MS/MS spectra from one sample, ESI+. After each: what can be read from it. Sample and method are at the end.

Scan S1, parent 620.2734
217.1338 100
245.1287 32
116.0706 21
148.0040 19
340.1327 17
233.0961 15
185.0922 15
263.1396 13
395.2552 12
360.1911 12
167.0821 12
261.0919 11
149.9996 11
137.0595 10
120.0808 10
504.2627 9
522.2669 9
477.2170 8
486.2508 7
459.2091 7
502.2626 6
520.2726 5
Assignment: Ion C29H42N5O8S+, likely [M+H]+ of C29H41N5O8S; structure open. Class: Polypeptides. Eluted at 2.7 min.
Assigned peaks: m/z 116.0706 C5H10NO2+; m/z 120.0808 C8H10N+; m/z 137.0595 C8H9O2+; m/z 167.0821 C8H11N2O2+; m/z 185.0922 C8H13N2O3+; m/z 217.1338 C13H17N2O+; m/z 245.1287 C14H17N2O2+; m/z 261.0919 C18H13O2+; m/z 263.1396 C14H19N2O3+; m/z 395.2552 C21H35N2O5+; m/z 477.2170 C23H33N4O5S+
Chance of each structure for C29H41N5O8S [M+H]+: CSCCC(NC(=O)C(N)CCC(=O)O)C(=O)N1CCCC1C(=O)NC(Cc1ccccc1)C(=O)N1CCCC1C(=O)O (in silico) (0.23); something else (0.77)

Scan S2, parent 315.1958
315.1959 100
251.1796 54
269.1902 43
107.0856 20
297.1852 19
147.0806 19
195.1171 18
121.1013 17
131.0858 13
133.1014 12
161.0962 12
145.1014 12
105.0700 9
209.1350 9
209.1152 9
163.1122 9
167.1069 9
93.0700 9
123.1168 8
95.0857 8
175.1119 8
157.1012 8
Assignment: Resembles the [M+H-H2O]+ spectrum of 7-hydroxy-1,4a-dimethyl-9-oxo-7-propan-2-yl-2,3,4,4b,5,6,10,10a-octahydrophenanthrene-1-carboxylic acid (CC(C)C1(O)C=C2C(=O)CC3C(C)(C(=O)O)CCCC3(C)C2CC1, m/z 317.2111); the precursor differs by -H2. Ion formula C20H27O3+. Treat the relationship as a lead only. Eluted at 2.8 min.
Assigned peaks: m/z 93.0700 C7H9+; m/z 95.0857 C7H11+; m/z 105.0700 C8H9+; m/z 107.0856 C8H11+; m/z 121.1013 C9H13+; m/z 123.1168 C9H15+; m/z 131.0858 C10H11+; m/z 133.1014 C10H13+; m/z 145.1014 C11H13+; m/z 147.0806 C10H11O+; m/z 157.1012 C12H13+; m/z 161.0962 C11H13O+; m/z 163.1122 C11H15O+; m/z 175.1119 C12H15O+; m/z 195.1171 C15H15+; m/z 251.1796 C19H23+; m/z 269.1902 C19H25O+; m/z 297.1852 C20H25O2+; m/z 315.1959 C20H27O3+ (precursor)

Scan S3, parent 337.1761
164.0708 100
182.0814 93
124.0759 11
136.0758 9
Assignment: The ion is C17H25N2O5+. Another ion of the same compound would help confirm this. Eluted at 2.6 min.
Assigned peaks: m/z 124.0759 C7H10NO+; m/z 136.0758 C8H10NO+; m/z 164.0708 C9H10NO2+; m/z 182.0814 C9H12NO3+

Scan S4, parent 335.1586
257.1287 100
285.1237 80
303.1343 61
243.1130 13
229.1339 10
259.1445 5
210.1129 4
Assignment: Ion C17H23N2O5+, likely [M+H]+ of C17H22N2O5; structure open. Eluted at 2.8 min.
Assigned peaks: m/z 210.1129 C11H16NO3+; m/z 229.1339 C14H17N2O+; m/z 243.1130 C14H15N2O2+; m/z 257.1287 C15H17N2O2+; m/z 259.1445 C15H19N2O2+; m/z 285.1237 C16H17N2O3+; m/z 303.1343 C16H19N2O4+

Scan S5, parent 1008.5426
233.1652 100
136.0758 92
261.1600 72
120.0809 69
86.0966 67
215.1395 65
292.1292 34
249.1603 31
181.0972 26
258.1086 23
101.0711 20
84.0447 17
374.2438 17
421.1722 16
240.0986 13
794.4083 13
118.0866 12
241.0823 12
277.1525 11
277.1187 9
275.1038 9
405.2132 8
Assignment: Ion C50H74N9O13+, likely [M+H]+ of C50H73N9O13; structure open. Eluted at 2.6 min.
Assigned peaks: m/z 84.0447 C4H6NO+; m/z 86.0966 C5H12N+; m/z 101.0711 C4H9N2O+; m/z 118.0866 C5H12NO2+; m/z 120.0809 C8H10N+; m/z 136.0758 C8H10NO+; m/z 181.0972 C9H13N2O2+; m/z 215.1395 C10H19N2O3+; m/z 233.1652 C14H21N2O+; m/z 241.0823 C10H13N2O5+; m/z 249.1603 C14H21N2O2+; m/z 258.1086 C10H16N3O5+; m/z 261.1600 C15H21N2O2+; m/z 277.1187 C14H17N2O4+; m/z 277.1525 C11H17N8O+; m/z 292.1292 C14H18N3O4+; m/z 374.2438 C21H32N3O3+

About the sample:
Sample origin: Mus musculus
Mass spectrometer: Q Exactive
Sample metadata: material: feces
Project: IHCair BSH mouse fecal QE
Keywords: mouse, fecal, hypoxia, bile salt hydrolase, bile
